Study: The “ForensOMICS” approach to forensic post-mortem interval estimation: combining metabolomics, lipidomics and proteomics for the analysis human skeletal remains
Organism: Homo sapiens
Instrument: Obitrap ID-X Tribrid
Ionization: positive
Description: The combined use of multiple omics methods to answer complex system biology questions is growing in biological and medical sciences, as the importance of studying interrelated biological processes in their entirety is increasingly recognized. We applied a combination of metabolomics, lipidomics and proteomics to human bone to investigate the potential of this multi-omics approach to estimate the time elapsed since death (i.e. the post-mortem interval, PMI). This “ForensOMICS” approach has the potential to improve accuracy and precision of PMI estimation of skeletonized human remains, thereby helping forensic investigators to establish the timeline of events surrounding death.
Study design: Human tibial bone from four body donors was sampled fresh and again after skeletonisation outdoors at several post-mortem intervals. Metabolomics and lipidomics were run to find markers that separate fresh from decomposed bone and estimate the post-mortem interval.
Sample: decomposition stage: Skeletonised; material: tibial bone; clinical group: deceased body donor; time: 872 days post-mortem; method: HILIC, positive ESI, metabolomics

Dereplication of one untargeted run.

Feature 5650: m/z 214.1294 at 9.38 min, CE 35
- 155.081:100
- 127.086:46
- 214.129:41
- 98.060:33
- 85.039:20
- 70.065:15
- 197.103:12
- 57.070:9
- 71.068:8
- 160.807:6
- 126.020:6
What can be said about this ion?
C8H16N5O2+; most likely C8H15N5O2 as [M+H]+. No structure assigned. Class: Carboxylic acids and derivatives.
Peak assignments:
- 57.070: C4H9+
- 70.065: C4H8N+
- 85.039: C3H5N2O+
- 98.060: C5H8NO+
- 127.086: C6H11N2O+ loss of C2H5N3O
- 155.081: C7H11N2O2+ loss of CH5N3
- 197.103: C8H13N4O2+ loss of NH3
- 214.129: C8H16N5O2+ (precursor)
Possible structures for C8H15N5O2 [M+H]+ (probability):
- 2-[3-[(2S)-3,6-dioxopiperazin-2-yl]propyl]guanidine, NC(N)=NCCCC1NC(=O)CNC1=O 46%
- not listed 54%

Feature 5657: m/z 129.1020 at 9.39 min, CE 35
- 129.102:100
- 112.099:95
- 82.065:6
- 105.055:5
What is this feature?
Ion formula C6H13N2O+; adduct and structure open. Possibly formed in the source.
Peak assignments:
- 82.065: C5H8N+ loss of CH5NO
- 129.102: C6H13N2O+ (precursor)

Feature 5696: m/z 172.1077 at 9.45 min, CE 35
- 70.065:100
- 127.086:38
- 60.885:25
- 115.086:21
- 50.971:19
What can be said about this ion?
C7H14N3O2+; most likely C7H13N3O2 as [M+H]+. No structure assigned. Class: Carboxylic acids and derivatives.
Peak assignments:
- 70.065: C4H8N+
- 115.086: C5H11N2O+ loss of C2H3NO
- 127.086: C6H11N2O+ loss of CH3NO
Possible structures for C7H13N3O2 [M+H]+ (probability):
- 1-(2-aminoacetyl)pyrrolidine-2-carboxamide, NCC(=O)N1CCCC1C(N)=O 37%
- 8-amino-[1,4]diazonane-2,5-dione, NC1CCCNC(=O)CNC1=O 21%
- N-(2-amino-2-oxoethyl)pyrrolidine-2-carboxamide, NC(=O)CNC(=O)C1CCCN1 10%
- not listed 32%

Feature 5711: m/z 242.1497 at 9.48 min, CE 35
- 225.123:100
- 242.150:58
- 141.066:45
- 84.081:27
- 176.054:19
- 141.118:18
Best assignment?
Tentative composition C11H20N3O3+.
Peak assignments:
- 84.081: C5H10N+
- 141.066: C6H9N2O2+
- 225.123: C11H17N2O3+ loss of NH3
- 242.150: C11H20N3O3+ (precursor)

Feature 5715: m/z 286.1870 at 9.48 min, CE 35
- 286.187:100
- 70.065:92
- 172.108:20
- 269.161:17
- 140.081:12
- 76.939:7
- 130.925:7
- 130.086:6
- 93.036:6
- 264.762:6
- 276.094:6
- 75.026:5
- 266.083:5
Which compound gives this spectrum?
C12H24N5O3+; most likely C12H23N5O3 as [M+H]+. No structure assigned. Class: Carboxylic acids and derivatives.
Peak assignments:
- 70.065: C4H8N+
- 130.086: C6H12NO2+
- 140.081: C6H10N3O+
- 172.108: C7H14N3O2+
- 269.161: C12H21N4O3+ loss of NH3
- 286.187: C12H24N5O3+ (precursor)

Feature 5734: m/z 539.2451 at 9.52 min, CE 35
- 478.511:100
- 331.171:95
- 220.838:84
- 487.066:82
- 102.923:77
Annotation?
Unknown.

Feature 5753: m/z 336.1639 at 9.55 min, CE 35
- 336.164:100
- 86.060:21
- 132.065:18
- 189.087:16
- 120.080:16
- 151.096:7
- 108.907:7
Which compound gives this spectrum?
C13H23N5NaO4+; most likely C13H23N5O4 as [M+Na]+. No structure assigned. Another ion of the same compound would help confirm this.
Peak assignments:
- 86.060: C4H8NO+
- 120.080: C8H10N+
- 132.065: C5H10NO3+
- 151.096: C6H15O4+
- 189.087: C7H13N2O4+
- 336.164: C13H23N5NaO4+ (precursor)

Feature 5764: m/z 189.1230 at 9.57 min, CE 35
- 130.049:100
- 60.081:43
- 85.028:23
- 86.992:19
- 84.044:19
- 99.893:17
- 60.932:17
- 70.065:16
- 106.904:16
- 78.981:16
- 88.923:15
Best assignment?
Ion formula C8H17N2O3+; adduct and structure open.
Peak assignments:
- 60.081: C3H10N+
- 70.065: C4H8N+
- 84.044: C4H6NO+
- 85.028: C4H5O2+
- 130.049: C5H8NO3+ loss of C3H9N
Possible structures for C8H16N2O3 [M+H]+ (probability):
- DIBOA tetrahexose, C[N+](C)(C)C(CCC(N)=O)C(=O)[O-] 23%
- (3-carboxy-2-formamidopropyl)-trimethylazanium, C[N+](C)(C)CC(CC(=O)[O-])NC=O 4%
- not listed 73%

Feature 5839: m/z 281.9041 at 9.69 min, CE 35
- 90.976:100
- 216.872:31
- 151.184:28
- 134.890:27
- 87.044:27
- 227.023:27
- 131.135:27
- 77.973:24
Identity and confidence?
No annotation.

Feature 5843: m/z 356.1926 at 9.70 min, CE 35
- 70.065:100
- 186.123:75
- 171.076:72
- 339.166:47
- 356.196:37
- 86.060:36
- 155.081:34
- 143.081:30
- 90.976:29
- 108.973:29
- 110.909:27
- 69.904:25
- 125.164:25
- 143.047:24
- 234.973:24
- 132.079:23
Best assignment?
C15H26N5O5+; most likely C15H25N5O5 as [M+H]+. No structure assigned. Class: Carboxylic acids and derivatives.
Peak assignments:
- 70.065: C4H8N+
- 86.060: C4H8NO+
- 143.047: C8H5N3+•
- 143.081: C6H11N2O2+
- 155.081: C7H11N2O2+
- 171.076: C7H11N2O3+
- 186.123: C8H16N3O2+

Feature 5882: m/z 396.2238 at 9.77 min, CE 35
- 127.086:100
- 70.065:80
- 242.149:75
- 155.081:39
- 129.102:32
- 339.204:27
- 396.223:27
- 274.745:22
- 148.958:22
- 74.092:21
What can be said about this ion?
C18H30N5O5+; most likely C18H29N5O5 as [M+H]+. No structure assigned. Class: Carboxylic acids and derivatives.
Peak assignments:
- 70.065: C4H8N+
- 127.086: C6H11N2O+
- 129.102: C6H13N2O+
- 155.081: C7H11N2O2+
- 242.149: C11H20N3O3+
- 396.223: C18H30N5O5+ (precursor)
Possible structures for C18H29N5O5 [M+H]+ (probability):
- NCC(=O)N1CCCC1C(=O)N1CC(O)CC1C(=O)NCC(=O)N1CCCC1 (in silico) 15%
- not listed 85%

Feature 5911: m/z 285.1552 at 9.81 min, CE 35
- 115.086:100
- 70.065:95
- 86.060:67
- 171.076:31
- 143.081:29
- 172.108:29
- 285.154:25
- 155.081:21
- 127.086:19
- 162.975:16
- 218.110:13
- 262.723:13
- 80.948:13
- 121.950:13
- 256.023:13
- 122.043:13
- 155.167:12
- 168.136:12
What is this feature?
C12H21N4O4+; most likely C12H20N4O4 as [M+H]+. No structure assigned. Class: Carboxylic acids and derivatives.
Peak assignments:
- 70.065: C4H8N+
- 86.060: C4H8NO+
- 115.086: C5H11N2O+
- 127.086: C6H11N2O+
- 143.081: C6H11N2O2+
- 155.081: C7H11N2O2+
- 171.076: C7H11N2O3+
- 172.108: C7H14N3O2+
- 285.154: C12H21N4O4+ (precursor)
Possible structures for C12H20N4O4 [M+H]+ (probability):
- NC(=O)C1CCCN1C(=O)CNC(=O)C1CC(O)CN1 (in silico) 21%
- not listed 79%

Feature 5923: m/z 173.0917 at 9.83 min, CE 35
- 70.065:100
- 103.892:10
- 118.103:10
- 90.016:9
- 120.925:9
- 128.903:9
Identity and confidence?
Ion formula C7H13N2O3+; adduct and structure open. Class: Carboxylic acids and derivatives. Possibly formed in the source.
Peak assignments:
- 70.065: C4H8N+

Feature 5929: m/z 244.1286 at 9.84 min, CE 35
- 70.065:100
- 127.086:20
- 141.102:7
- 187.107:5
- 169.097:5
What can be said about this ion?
Ion formula C10H18N3O4+; adduct and structure open.
Peak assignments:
- 70.065: C4H8N+
- 127.086: C6H11N2O+
- 141.102: C7H13N2O+
- 169.097: C8H13N2O2+ loss of C2H5NO2
- 187.107: C8H15N2O3+ loss of C2H3NO

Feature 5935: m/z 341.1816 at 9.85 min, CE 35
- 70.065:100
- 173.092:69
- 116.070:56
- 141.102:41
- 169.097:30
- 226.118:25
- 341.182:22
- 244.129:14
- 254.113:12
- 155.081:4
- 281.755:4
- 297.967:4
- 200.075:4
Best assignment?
C15H25N4O5+; most likely C15H24N4O5 as [M+H]+. No structure assigned. Class: Polypeptides.
Peak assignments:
- 70.065: C4H8N+
- 116.070: C5H10NO2+
- 141.102: C7H13N2O+
- 155.081: C7H11N2O2+
- 169.097: C8H13N2O2+
- 173.092: C7H13N2O3+
- 226.118: C10H16N3O3+
- 244.129: C10H18N3O4+ loss of C5H7NO
- 254.113: C11H16N3O4+ loss of C4H9NO
- 341.182: C15H25N4O5+ (precursor)
Possible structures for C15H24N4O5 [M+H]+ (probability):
- CC(NC(=O)C1CCCN1)C(=O)NCC(=O)N1CCCC1C(=O)O (in silico) 23%
- not listed 77%

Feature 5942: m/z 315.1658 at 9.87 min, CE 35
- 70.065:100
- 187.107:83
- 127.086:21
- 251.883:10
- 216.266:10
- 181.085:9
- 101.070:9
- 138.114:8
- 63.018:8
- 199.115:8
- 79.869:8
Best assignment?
C13H23N4O5+; most likely C13H22N4O5 as [M+H]+. No structure assigned. Class: Polypeptides.
Peak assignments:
- 70.065: C4H8N+
- 101.070: C4H9N2O+
- 127.086: C6H11N2O+
- 181.085: C10H13O3+
- 187.107: C8H15N2O3+
Possible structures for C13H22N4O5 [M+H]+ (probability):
- CC(N)C(=O)NCC(=O)N1CCCC1C(=O)NC(C)C(=O)O (in silico) 21%
- not listed 79%

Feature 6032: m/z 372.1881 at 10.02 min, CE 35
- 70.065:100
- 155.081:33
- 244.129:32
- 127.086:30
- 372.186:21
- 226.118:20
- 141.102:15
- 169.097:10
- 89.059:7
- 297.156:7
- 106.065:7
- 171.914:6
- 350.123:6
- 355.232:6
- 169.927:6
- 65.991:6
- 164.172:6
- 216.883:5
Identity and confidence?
C15H26N5O6+; most likely C15H25N5O6 as [M+H]+. No structure assigned. Class: Polypeptides.
Peak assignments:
- 70.065: C4H8N+
- 89.059: C4H9O2+
- 106.065: C7H8N+
- 127.086: C6H11N2O+
- 141.102: C7H13N2O+
- 155.081: C7H11N2O2+
- 169.097: C8H13N2O2+
- 226.118: C10H16N3O3+
- 244.129: C10H18N3O4+
- 372.186: C15H26N5O6+ (precursor)
Possible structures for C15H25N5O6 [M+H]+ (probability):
- CC(N)C(=O)NCC(=O)N1CCCC1C(=O)NC(C)C(=O)NCC(=O)O (in silico) 21%
- not listed 79%

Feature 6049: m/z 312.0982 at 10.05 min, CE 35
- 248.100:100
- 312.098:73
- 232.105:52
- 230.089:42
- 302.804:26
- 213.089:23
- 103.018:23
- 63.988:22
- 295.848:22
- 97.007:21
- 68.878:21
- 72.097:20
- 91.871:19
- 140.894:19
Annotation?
No confident match or formula.

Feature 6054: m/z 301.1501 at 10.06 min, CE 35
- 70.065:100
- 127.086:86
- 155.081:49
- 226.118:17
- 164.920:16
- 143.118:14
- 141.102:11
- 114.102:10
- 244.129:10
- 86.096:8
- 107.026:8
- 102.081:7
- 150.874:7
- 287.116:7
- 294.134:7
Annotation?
C12H21N4O5+; most likely C12H20N4O5 as [M+H]+. No structure assigned. Class: Polypeptides.
Peak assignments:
- 70.065: C4H8N+
- 86.096: C5H12N+
- 114.102: C5H12N3+
- 127.086: C6H11N2O+
- 141.102: C7H13N2O+
- 143.118: C7H15N2O+
- 155.081: C7H11N2O2+
- 226.118: C10H16N3O3+ loss of C2H5NO2
- 244.129: C10H18N3O4+ loss of C2H3NO
Possible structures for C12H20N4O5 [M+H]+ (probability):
- CC(NC(=O)C1CCCN1C(=O)CN)C(=O)NCC(=O)O (in silico) 14%
- not listed 86%

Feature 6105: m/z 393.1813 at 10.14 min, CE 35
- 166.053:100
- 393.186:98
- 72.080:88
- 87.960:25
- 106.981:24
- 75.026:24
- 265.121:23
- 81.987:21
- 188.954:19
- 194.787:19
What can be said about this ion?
Not annotated.

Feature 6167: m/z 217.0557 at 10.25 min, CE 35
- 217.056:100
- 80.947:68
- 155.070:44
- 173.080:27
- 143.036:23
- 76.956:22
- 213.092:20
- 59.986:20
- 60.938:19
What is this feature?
Not annotated.

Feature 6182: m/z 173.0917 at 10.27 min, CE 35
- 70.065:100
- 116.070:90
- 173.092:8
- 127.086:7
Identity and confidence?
Ion formula C7H13N2O3+; adduct and structure open. Class: Carboxylic acids and derivatives. Possibly formed in the source.
Peak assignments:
- 70.065: C4H8N+
- 116.070: C5H10NO2+ loss of C2H3NO
- 127.086: C6H11N2O+ loss of CH2O2
- 173.092: C7H13N2O3+ (precursor)

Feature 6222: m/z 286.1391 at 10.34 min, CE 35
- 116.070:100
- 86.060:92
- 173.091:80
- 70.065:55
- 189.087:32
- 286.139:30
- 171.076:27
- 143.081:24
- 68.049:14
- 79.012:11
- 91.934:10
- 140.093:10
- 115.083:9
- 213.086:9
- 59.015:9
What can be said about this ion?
Ion formula C12H20N3O5+; adduct and structure open. Class: Carboxylic acids and derivatives.
Peak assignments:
- 68.049: C4H6N+
- 70.065: C4H8N+
- 86.060: C4H8NO+
- 116.070: C5H10NO2+
- 143.081: C6H11N2O2+
- 171.076: C7H11N2O3+
- 173.091: C7H13N2O3+
- 189.087: C7H13N2O4+ loss of C5H7NO
- 213.086: C9H13N2O4+ loss of C3H7NO
- 286.139: C12H20N3O5+ (precursor)

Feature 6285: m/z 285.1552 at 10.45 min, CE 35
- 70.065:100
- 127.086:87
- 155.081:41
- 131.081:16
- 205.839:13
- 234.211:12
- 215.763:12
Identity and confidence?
C12H21N4O4+; most likely C12H20N4O4 as [M+H]+. No structure assigned. Class: Carboxylic acids and derivatives.
Peak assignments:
- 70.065: C4H8N+
- 127.086: C6H11N2O+
- 131.081: C5H11N2O2+
- 155.081: C7H11N2O2+
Possible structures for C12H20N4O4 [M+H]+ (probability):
- NCC(=O)N1CCCC1C(=O)N1CC(O)CC1C(N)=O (in silico) 14%
- not listed 86%

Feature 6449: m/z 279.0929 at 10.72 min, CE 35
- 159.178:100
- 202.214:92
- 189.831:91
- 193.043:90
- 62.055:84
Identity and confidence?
No annotation.

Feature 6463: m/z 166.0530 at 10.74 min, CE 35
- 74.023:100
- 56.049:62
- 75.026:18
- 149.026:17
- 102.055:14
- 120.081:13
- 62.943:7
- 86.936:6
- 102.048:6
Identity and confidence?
[M+H]+, C5H11NO3S, CS(=O)CCC(N)C(=O)O, Methionine sulfoxide [level 2]. Belongs to Organic acids and derivatives / Carboxylic acids and derivatives.
Peak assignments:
- 56.049: C3H6N+
- 74.023: C2H4NO2+ loss of C3H8OS
- 102.055: C4H8NO2+ (*CCC(N)C(=O)O)
- 149.026: C5H9O3S+ loss of NH3

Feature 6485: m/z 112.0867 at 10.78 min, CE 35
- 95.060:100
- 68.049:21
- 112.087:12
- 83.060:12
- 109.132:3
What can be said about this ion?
Best structure, with high confidence: Histamine, NCCc1c[nH]cn1 (C5H9N3, [M+H]+). Class: Organonitrogen compounds.
Peak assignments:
- 68.049: C4H6N+ loss of CH4N2
- 83.060: C4H7N2+ loss of CH3N
- 95.060: C5H7N2+ loss of NH3
- 112.087: C5H10N3+ (precursor)
Possible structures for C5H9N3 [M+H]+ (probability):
- Histamine, NCCc1c[nH]cn1 97%
- not listed 3%

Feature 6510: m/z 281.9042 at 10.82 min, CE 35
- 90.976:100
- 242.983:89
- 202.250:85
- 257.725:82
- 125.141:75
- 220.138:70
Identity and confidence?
Unassigned.

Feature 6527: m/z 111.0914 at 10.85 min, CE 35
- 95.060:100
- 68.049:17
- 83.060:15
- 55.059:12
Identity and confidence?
Ion formula C6H11N2+; adduct and structure open.
Peak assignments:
- 68.049: C4H6N+ loss of C2H5N
- 83.060: C4H7N2+ loss of C2H4
- 95.060: C5H7N2+ loss of CH4
